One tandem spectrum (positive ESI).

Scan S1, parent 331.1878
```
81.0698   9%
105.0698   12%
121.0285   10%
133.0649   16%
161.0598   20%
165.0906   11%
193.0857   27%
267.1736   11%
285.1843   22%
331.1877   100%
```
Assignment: The ion is C18H28NaO4+. This ion alone may not settle the call. Retention 336 s.
Assigned peaks: 81.0698: C6H9+; 105.0698: C8H9+; 121.0285: C7H5O2+; 133.0649: C9H9O+ loss of C9H19NaO3; 161.0598: C10H9O2+ loss of C8H19NaO2; 165.0906: C10H13O2+ loss of C8H15NaO2; 193.0857: C11H13O3+ loss of C7H15NaO; 331.1877: C18H28NaO4+ (precursor)

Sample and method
Instrument: Q Exactive
Preparation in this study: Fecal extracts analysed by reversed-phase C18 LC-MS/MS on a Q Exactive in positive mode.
Sample metadata: run type: medium control
Study: ONR Primary - Rat - fecal
Tags: ONR, Stool, metabolomics, sleep, GNPS
Accession: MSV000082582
